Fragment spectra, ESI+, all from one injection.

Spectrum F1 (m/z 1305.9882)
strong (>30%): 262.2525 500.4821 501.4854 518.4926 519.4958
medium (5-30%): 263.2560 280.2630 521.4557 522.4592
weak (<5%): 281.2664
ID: Unassigned. tR 20.5 min.

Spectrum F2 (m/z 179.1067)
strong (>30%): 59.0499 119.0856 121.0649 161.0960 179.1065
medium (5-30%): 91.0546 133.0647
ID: C11H15O2+; most likely C11H14O2 as [M+H]+. No structure assigned. Estimated probability 0.96. tR 20.6 min.
Assigned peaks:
  59.0499 = C3H7O+
  91.0546 = C7H7+ (loss of C4H8O2)
  119.0856 = C9H11+ (loss of C2H4O2)
  121.0649 = C8H9O+ (loss of C3H6O)
  133.0647 = C9H9O+ (loss of C2H6O)
  161.0960 = C11H13O+ (loss of H2O)
  179.1065 = precursor
Possible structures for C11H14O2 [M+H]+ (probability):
  1-[4-(2-hydroxypropan-2-yl)phenyl]ethanone, CC(=O)c1ccc(C(C)(C)O)cc1 (0.31)
  1-[3-(2-hydroxypropan-2-yl)phenyl]ethanone, CC(=O)c1cccc(C(C)(C)O)c1 (0.08)
  something else (0.61)

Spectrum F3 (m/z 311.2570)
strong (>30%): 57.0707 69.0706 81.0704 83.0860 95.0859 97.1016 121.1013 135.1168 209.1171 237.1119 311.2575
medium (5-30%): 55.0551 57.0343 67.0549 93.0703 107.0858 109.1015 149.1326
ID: Composition C19H35O3+; not identified further. Likely class: Glycerolipids. Estimated probability 1.00. tR 20.7 min.
Assigned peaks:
  55.0551 = C4H7+
  57.0343 = C3H5O+
  57.0707 = C4H9+
  67.0549 = C5H7+
  69.0706 = C5H9+
  81.0704 = C6H9+
  83.0860 = C6H11+
  93.0703 = C7H9+
  95.0859 = C7H11+
  97.1016 = C7H13+
  107.0858 = C8H11+
  109.1015 = C8H13+
  121.1013 = C9H13+
  135.1168 = C10H15+
  149.1326 = C11H17+
  311.2575 = precursor

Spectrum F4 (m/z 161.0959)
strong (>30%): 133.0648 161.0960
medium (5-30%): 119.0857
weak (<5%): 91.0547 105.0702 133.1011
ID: Composition C11H13O+; not identified further. Estimated probability 1.00. tR 20.8 min.
Assigned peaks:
  91.0547 = C7H7+ (loss of C4H6O)
  105.0702 = C8H9+ (loss of C3H4O)
  119.0857 = C9H11+ (loss of C2H2O)
  133.0648 = C9H9O+ (loss of C2H4)
  133.1011 = C10H13+ (loss of CO)
  161.0960 = precursor

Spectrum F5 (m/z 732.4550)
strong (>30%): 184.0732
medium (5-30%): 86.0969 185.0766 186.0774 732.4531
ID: No confident match or formula. tR 20.8 min.

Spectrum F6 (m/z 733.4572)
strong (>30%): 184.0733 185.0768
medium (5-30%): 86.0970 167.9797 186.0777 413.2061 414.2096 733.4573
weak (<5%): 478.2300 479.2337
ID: Unknown. tR 20.9 min.

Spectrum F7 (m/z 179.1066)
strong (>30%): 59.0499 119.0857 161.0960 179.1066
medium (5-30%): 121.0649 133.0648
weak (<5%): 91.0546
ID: C11H15O2+; most likely C11H14O2 as [M+H]+. No structure assigned. Estimated probability 0.96. tR 21.2 min.
Assigned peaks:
  59.0499 = C3H7O+
  91.0546 = C7H7+ (loss of C4H8O2)
  119.0857 = C9H11+ (loss of C2H4O2)
  121.0649 = C8H9O+ (loss of C3H6O)
  133.0648 = C9H9O+ (loss of C2H6O)
  161.0960 = C11H13O+ (loss of H2O)
  179.1066 = precursor
Possible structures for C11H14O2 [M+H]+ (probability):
  1-[4-(2-hydroxypropan-2-yl)phenyl]ethanone, CC(=O)c1ccc(C(C)(C)O)cc1 (0.31)
  1-[3-(2-hydroxypropan-2-yl)phenyl]ethanone, CC(=O)c1cccc(C(C)(C)O)c1 (0.08)
  something else (0.61)

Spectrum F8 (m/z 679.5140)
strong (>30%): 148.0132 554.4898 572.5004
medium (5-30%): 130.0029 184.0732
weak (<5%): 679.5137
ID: No annotation. tR 21.3 min.

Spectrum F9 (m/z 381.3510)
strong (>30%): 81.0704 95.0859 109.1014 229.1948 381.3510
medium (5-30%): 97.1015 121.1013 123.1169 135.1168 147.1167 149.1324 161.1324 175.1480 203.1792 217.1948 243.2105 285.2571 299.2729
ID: Composition C28H45+; not identified further. Likely class: Steroids and steroid derivatives. Estimated probability 0.98. tR 21.4 min.
Assigned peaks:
  81.0704 = C6H9+
  95.0859 = C7H11+
  97.1015 = C7H13+
  109.1014 = C8H13+
  121.1013 = C9H13+
  123.1169 = C9H15+
  135.1168 = C10H15+
  147.1167 = C11H15+
  149.1324 = C11H17+
  161.1324 = C12H17+
  175.1480 = C13H19+
  203.1792 = C15H23+
  217.1948 = C16H25+
  229.1948 = C17H25+
  243.2105 = C18H27+
  381.3510 = precursor

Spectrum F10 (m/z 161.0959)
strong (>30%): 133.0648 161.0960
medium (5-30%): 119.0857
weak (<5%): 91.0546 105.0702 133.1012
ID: Composition C11H13O+; not identified further. Estimated probability 1.00. tR 21.4 min.
Assigned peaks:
  91.0546 = C7H7+ (loss of C4H6O)
  105.0702 = C8H9+ (loss of C3H4O)
  119.0857 = C9H11+ (loss of C2H2O)
  133.0648 = C9H9O+ (loss of C2H4)
  133.1012 = C10H13+ (loss of CO)
  161.0960 = precursor

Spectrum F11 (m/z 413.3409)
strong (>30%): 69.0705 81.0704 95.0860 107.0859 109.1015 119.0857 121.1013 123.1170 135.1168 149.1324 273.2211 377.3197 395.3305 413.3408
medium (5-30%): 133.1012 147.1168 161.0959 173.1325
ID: C28H45O2+; most likely C28H44O2 as [M+H]+. No structure assigned. Estimated probability 0.85. tR 21.4 min.
Assigned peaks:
  69.0705 = C5H9+
  81.0704 = C6H9+
  95.0860 = C7H11+
  107.0859 = C8H11+
  109.1015 = C8H13+
  119.0857 = C9H11+
  121.1013 = C9H13+
  123.1170 = C9H15+
  133.1012 = C10H13+
  135.1168 = C10H15+
  147.1168 = C11H15+
  149.1324 = C11H17+
  161.0959 = C11H13O+
  173.1325 = C13H17+
  273.2211 = C19H29O+
  395.3305 = C28H43O+ (loss of H2O)
  413.3408 = precursor
Possible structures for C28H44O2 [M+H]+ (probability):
  1alpha-hydroxyvitamin D2, C=C1C(=CC=C2CCCC3(C)C2CCC3C(C)C=CC(C)C(C)C)CC(O)CC1O (0.09)
  25-hydroxyvitamin D2, C=C1CCC(O)CC1=CC=C1CCCC2(C)C1CCC2C(C)C=CC(C)C(C)(C)O (0.08)
  CC1C(O)CCC2(C)C1CCC1(C)C3CCC4(C)CCC(C)(C)CC4C3=CC(=O)C12 (0.05)
  C=C1CC(=C)C(O)CC1=CC=C1CCCC2(C)C1CCC2C(C)CCCC(C)(C)O (0.04)
  something else (0.74)

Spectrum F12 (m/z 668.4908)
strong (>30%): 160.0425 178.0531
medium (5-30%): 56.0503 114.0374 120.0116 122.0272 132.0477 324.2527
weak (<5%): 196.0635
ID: No annotation. tR 21.7 min.

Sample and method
Organism listed for the study: Bathymodiolus antarcticus|1684310
Mass spectrometer: Q Exactive
Preparation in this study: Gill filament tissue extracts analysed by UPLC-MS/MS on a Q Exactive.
Sample: material: gill filament
Project: MetaboLights MTBLS746 - GNPS Spatial metabolomics of in situ, host-microbe interactions (UPLC-MS/MS assay)
